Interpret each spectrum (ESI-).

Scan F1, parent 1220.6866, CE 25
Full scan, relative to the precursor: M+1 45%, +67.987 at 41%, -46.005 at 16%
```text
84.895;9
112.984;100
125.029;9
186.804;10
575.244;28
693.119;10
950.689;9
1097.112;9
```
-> No confident match or formula. Elutes at 11.5 min.

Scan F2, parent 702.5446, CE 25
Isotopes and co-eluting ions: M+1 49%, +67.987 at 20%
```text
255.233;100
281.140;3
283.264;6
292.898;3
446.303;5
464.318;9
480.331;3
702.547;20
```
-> Ion C39H77NO7P-, likely [M-H]- of C39H78NO7P; structure open. Class: Glycerophospholipids. Confidence 0.98. Elutes at 11.5 min.
Peak assignments: 255.233 = C16H31O2-; 283.264 = C18H35O2-; 446.303 = C23H45NO5P-; 702.547 = precursor

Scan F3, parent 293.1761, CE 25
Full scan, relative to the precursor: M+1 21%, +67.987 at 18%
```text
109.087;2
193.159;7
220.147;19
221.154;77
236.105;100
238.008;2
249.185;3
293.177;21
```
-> Ion formula C17H25O4-; adduct and structure open. Confidence 1.00. Elutes at 11.5 min.
Peak assignments: 193.159 = C13H21O- (loss of C4H4O3); 220.147 = C14H20O2-•; 221.154 = C14H21O2- (loss of C3H4O2); 236.105 = C13H16O4-•; 293.177 = precursor

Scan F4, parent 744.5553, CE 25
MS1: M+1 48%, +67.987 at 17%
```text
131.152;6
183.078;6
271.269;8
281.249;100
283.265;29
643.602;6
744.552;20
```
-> Ion formula C41H79NO8P-; adduct and structure open. Class: Glycerophospholipids. Confidence 0.95. Elutes at 11.6 min.
Peak assignments: 281.249 = C18H33O2-; 283.265 = C18H35O2-; 744.552 = precursor

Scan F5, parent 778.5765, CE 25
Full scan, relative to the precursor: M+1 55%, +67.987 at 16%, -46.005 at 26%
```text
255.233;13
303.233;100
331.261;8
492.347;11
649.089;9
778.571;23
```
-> Ion formula C45H81NO7P-; adduct and structure open. Class: Glycerophospholipids. Confidence 0.98. Elutes at 11.5 min.
Peak assignments: 255.233 = C16H31O2-; 303.233 = C20H31O2-; 492.347 = C25H51NO6P-; 778.571 = precursor

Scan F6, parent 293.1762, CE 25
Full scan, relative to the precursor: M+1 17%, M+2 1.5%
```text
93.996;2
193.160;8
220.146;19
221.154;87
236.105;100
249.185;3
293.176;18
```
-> Ion formula C17H25O4-; adduct and structure open. Confidence 1.00. Elutes at 11.6 min.
Peak assignments: 193.160 = C13H21O- (loss of C4H4O3); 220.146 = C14H20O2-•; 221.154 = C14H21O2- (loss of C3H4O2); 236.105 = C13H16O4-•; 293.176 = precursor

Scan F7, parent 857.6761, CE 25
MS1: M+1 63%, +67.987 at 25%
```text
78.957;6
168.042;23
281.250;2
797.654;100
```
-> Lipid: SM 42:2;O2 (C47H93N2O6P, [M+HCOO]-). Elutes at 11.6 min.
Peak assignments: 168.042 = C4H11NO4P-; 797.654 = C46H90N2O6P- (loss of C2H4O2)

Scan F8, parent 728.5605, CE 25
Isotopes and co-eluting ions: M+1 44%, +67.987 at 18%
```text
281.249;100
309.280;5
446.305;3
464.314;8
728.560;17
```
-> Ion formula C41H79NO7P-; adduct and structure open. Class: Glycerophospholipids. Confidence 1.00. Elutes at 11.6 min.
Peak assignments: 281.249 = C18H33O2-; 309.280 = C20H37O2-; 464.314 = C23H47NO6P-; 728.560 = precursor

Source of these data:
Species: Homo sapiens
Instrument: Thermo Q Exactive Orbitrap
Study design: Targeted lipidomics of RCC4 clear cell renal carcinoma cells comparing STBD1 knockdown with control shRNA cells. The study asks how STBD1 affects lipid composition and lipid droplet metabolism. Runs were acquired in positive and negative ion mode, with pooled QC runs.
Medium: DMEM with 10% fetal bovine serum
Strain: RCC4
Material: renal cancer cells
Genotype: STBD1 knockdown (shSTBD1)
Method: negative ion mode
Extract: methanol-chloroform lipid extraction
Project: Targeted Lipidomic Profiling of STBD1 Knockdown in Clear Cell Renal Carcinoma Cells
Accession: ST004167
